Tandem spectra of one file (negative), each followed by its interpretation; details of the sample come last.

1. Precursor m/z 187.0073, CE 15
107.0499; 100 C7H7O-
146.9013; 17
159.8963; 30
160.8886; 20
166.8666; 30
What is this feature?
Likely formula C7H8O4S ([M-H]-, ion C7H7O4S-). It comes off at 33 s.
Candidates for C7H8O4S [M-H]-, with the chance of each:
  p-Cresol sulfate, Cc1ccc(OS(=O)(=O)O)cc1: 0.34
  o-cresol sulfate, Cc1ccccc1OS(=O)(=O)O: 0.06
  (2,5-dihydroxyphenyl)methanesulfinic acid, O=S(O)Cc1cc(O)ccc1O: 0.04
  something else: 0.56

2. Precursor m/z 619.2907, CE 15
96.9691; 4 H2O4P-
145.0615; 4
152.9943; 36
168.1160; 5
198.0396; 4
206.9537; 4
214.8813; 4
223.0003; 4
231.2126; 5 C17H27-
241.0050; 4
241.0138; 13
242.0147; 4
246.9198; 3
256.2563; 5
259.2559; 5
262.8527; 4
263.1432; 5 C12H24O4P-
303.2318; 52
303.9585; 4
304.2376; 4
305.2467; 25
306.2549; 12
315.0472; 4
350.0650; 5
378.9086; 5
420.0114; 4
422.0569; 4
442.2446; 5
451.4587; 5
483.2698; 4
484.1158; 4
485.5215; 9
516.5945; 6
521.1140; 6
529.7915; 4
619.2920; 100 C29H48O12P- (precursor)
What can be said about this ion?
LPI 20:4, C29H49O12P, [M-H]-; lysophosphatidylinositol by its class-specific fragments. It comes off at 129 s.

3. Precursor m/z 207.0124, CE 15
101.9417; 3
134.0713; 3
143.0499; 76 C10H7O-
144.0547; 4
145.0551; 4
176.9306; 5
195.8198; 6
205.0519; 4
207.0119; 100 C10H7O3S- (precursor)
Annotation?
Likely formula C10H8O3S ([M-H]-, ion C10H7O3S-). Likely class: Naphthalenes. It comes off at 159 s.
Candidates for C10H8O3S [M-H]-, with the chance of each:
  2-Naphthalenesulfonic acid, O=S(=O)(O)c1ccc2ccccc2c1: 0.33
  1-naphthalenesulfonate, O=S(=O)(O)c1cccc2ccccc12: 0.14
  something else: 0.53

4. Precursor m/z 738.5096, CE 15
140.0130; 4
196.0381; 5 C5H11NO5P-
255.2334; 50 C16H31O2-
256.2365; 11
259.2439; 9 C19H31-
277.2174; 5 C18H29O2-
279.2334; 78 C18H31O2-
280.2373; 10
281.2489; 26 C18H33O2-
282.2507; 4
283.2649; 8 C18H35O2-
303.2335; 85 C20H31O2-
304.2369; 22
305.2474; 6
452.2822; 7
478.2929; 4 C23H45NO7P-
738.5098; 100 C41H73NO8P- (precursor)
Identity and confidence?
Level 3: PE 36:4 | C41H74NO8P | [M-H]-. It comes off at 384 s.

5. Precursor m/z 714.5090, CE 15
255.2334; 44 C16H31O2-
256.2366; 6
279.2334; 100 C18H31O2-
280.2362; 16
281.2478; 18 C18H33O2-
512.2700; 6
714.5089; 54 C39H73NO8P- (precursor)
What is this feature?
[M-H]- of PE 16:0_18:2, C39H74NO8P (rule-based lipid annotation). It comes off at 387 s.

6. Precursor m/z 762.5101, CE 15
196.0380; 3 C5H11NO5P-
229.1976; 2
255.2340; 60 C16H31O2-
256.2364; 10
281.2491; 13 C18H33O2-
283.2440; 26 C21H31-
283.2645; 9 C18H35O2-
284.2475; 5
301.2166; 6 C20H29O2-
303.2343; 25 C20H31O2-
304.2377; 5
327.2333; 36 C22H31O2-
328.2376; 9
329.2496; 4 C22H33O2-
452.2793; 7
453.2812; 3
478.2937; 2 C23H45NO7P-
762.5097; 100 C43H73NO8P- (precursor)
Annotation?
Lipid: PE 16:0_22:6 (C43H74NO8P, [M-H]-). It comes off at 389 s.

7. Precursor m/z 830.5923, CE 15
78.9588; 9 O3P-
168.0430; 10 C4H11NO4P-
255.2333; 40 C16H31O2-
256.2373; 12
279.2332; 96 C18H31O2-
280.2346; 7
280.2396; 13
281.2501; 49 C18H33O2-
283.2440; 19 C21H31-
283.2641; 53 C18H35O2-
284.2672; 10
284.2726; 4
303.2328; 18 C20H31O2-
309.2791; 6 C20H37O2-
327.2326; 29 C22H31O2-
328.2317; 5
452.2782; 6 C21H43NO7P-
762.5107; 65
763.5135; 36
764.5222; 30 C43H75NO8P-
765.5292; 4
768.5530; 5 C43H79NO8P-
769.5537; 4
769.5662; 8
769.6252; 8
770.5724; 100 C43H81NO8P-
770.6286; 11
771.5758; 33
771.6418; 76
772.5828; 33
772.6434; 47
773.5920; 11
773.6513; 6
830.5943; 25 C45H85NO10P- (precursor)
Which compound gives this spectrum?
Composition C45H85NO10P-; not identified further. Likely class: Glycerophospholipids. It comes off at 390 s.

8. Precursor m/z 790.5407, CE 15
140.0120; 2 C2H7NO4P-
196.0392; 3 C5H11NO5P-
255.2328; 5 C16H31O2-
281.2485; 8 C18H33O2-
282.2524; 2
283.2432; 24 C21H31-
283.2648; 50 C18H35O2-
284.2466; 6
284.2672; 8
285.2572; 3
303.2339; 4 C20H31O2-
327.2330; 31 C22H31O2-
328.2365; 10
329.2482; 8 C22H33O2-
480.3091; 8 C23H47NO7P-
790.5416; 100 C45H77NO8P- (precursor)
Which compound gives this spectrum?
Lipid: PE 18:0_22:6 (C45H78NO8P, [M-H]-). It comes off at 398 s.

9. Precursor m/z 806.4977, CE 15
152.9958; 32 C3H6O5P-
255.2333; 100 C16H31O2-
256.2377; 30
279.2322; 16 C18H31O2-
281.2493; 33 C18H33O2-
282.2511; 10
283.2448; 6
283.2647; 23 C18H35O2-
284.2684; 6
303.2331; 22 C20H31O2-
327.2337; 6 C22H31O2-
391.2267; 18
391.2348; 8
392.2316; 8
409.2383; 21
463.2268; 6 C25H36O6P-
481.2404; 4
719.4682; 79 C41H68O8P-
720.4690; 19
721.4725; 9
721.4869; 15
722.4834; 7
738.5093; 11
739.5084; 12
740.5295; 8
741.5308; 5
745.5578; 16
746.5591; 6
746.5749; 8
747.5699; 7
806.4999; 71 C44H73NO10P- (precursor)
Best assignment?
Lipid: PS 38:6 (C44H74NO10P, [M-H]-). Only the total of carbons and double bonds is known. It comes off at 416 s.

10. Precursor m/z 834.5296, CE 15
152.9960; 18 C3H6O5P-
283.2445; 5 C21H31-
283.2646; 100 C18H35O2-
284.2685; 22
303.2346; 30
304.2364; 5
327.2328; 8 C22H31O2-
419.2575; 30 C21H40O6P-
420.2602; 10
437.2691; 14
747.4993; 44 C43H72O8P-
748.5026; 17
749.5049; 6
766.5361; 17
766.5544; 5
767.5433; 11
768.5494; 7
773.6448; 5
834.5299; 83 C46H77NO10P- (precursor)
Annotation?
Head-group and chain ions give phosphatidylserine: PS 18:0_22:6, C46H78NO10P, [M-H]-. It comes off at 433 s.

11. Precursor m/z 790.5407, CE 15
78.9585; 3 O3P-
196.0389; 4 C5H11NO5P-
229.1977; 4
255.2339; 10 C16H31O2-
279.2329; 3 C18H31O2-
281.2496; 6 C18H33O2-
282.2529; 7
283.2428; 23 C21H31-
283.2648; 66 C18H35O2-
284.2480; 5
284.2686; 9
327.2347; 39 C22H31O2-
328.2356; 9
329.2485; 12 C22H33O2-
480.3106; 8
481.3147; 4
790.5421; 100 C45H77NO8P- (precursor)
Best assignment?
Level 3: PE 18:0_22:6 | C45H78NO8P | [M-H]-. Double-bond positions are not determined. It comes off at 456 s.

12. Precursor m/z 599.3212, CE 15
78.9585; 3 O3P-
152.9957; 16 C3H6O5P-
241.0119; 16 C6H10O8P-
283.2642; 58 C18H35O2-
284.2676; 11
315.0485; 7 C9H16O10P-
419.2580; 3 C21H40O6P-
599.3214; 100 C27H52O12P- (precursor)
What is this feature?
LPI 18:0, C27H53O12P, [M-H]-; lysophosphatidylinositol by its class-specific fragments. It comes off at 466 s.

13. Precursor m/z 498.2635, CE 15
78.9562; 4
140.0118; 5 C2H7NO4P-
214.0489; 13 C5H13NO6P-
257.2284; 40 C19H29-
258.2296; 8
259.2383; 5
301.2179; 100 C20H29O2-
302.2214; 26
303.2206; 11
453.2601; 5
453.2988; 4
498.2653; 41 C25H41NO7P- (precursor)
Best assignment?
Fragments are those of a lysophosphatidylethanolamine. Mass fits LPE 20:5, C25H42NO7P, as [M-H]-. It comes off at 484 s.

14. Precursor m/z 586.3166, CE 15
242.0826; 11 C14H12NO3-
257.2267; 26 C19H29-
301.2184; 95 C20H29O2-
302.2213; 34
303.2247; 6
435.2088; 10
526.2965; 100 C27H45NO7P-
527.2943; 18
527.3035; 14 C27H46NO7P-•
586.3100; 13 C29H49NO9P- (precursor)
What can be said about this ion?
[M+HCOO]- of LPC 20:5, C28H48NO7P (rule-based lipid annotation). It comes off at 485 s.

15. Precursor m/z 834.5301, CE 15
152.9950; 17 C3H6O5P-
283.2645; 100 C18H35O2-
284.2677; 19
303.2338; 13 C20H31O2-
327.2304; 6 C15H36O5P-
419.2576; 25 C21H40O6P-
420.2606; 7
437.2684; 12
747.4998; 36 C43H72O8P-
748.5015; 22
749.5041; 6
766.5425; 13
773.6522; 6
834.5318; 73 C46H77NO10P- (precursor)
What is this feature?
Lipid PS 40:6 (C46H78NO10P, [M-H]-); chains and positions are not fixed. It comes off at 493 s.

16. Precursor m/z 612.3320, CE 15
242.0812; 7
279.2316; 9
280.2378; 12
283.2439; 26 C21H31-
284.2463; 10
327.2333; 67 C22H31O2-
328.2358; 17
552.3105; 100 C29H47NO7P-
553.3143; 33
554.3159; 7
Identity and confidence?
[M+HCOO]- of LPC 22:6, C30H50NO7P (rule-based lipid annotation). The chain is known only by its carbons and double bonds. It comes off at 500 s.

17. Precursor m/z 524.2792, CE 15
196.0360; 5
242.0792; 6 C7H17NO6P-
259.2425; 14 C19H31-
283.2431; 22 C21H31-
284.2474; 6
303.2330; 100 C20H31O2-
327.2344; 29 C22H31O2-
328.2340; 10
524.2803; 15 C27H43NO7P- (precursor)
Which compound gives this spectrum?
Lipid: LPE 22:6 (C27H44NO7P, [M-H]-). It comes off at 500 s.

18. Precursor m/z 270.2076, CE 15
88.0400; 100 C3H6NO2-
89.0430; 7
179.1441; 5 C12H19O-
181.1597; 37 C12H21O-
182.1631; 8
183.1755; 52 C12H23O-
184.1788; 5
208.2065; 6 C14H26N-
224.2009; 7
226.2176; 80 C14H28NO-
227.2212; 14
270.2071; 22 C15H28NO3- (precursor)
Annotation?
Composition C15H28NO3-; not identified further. Likely class: Carboxylic acids and derivatives. It comes off at 504 s.

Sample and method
MS platform: Waters SYNAPT G2-S
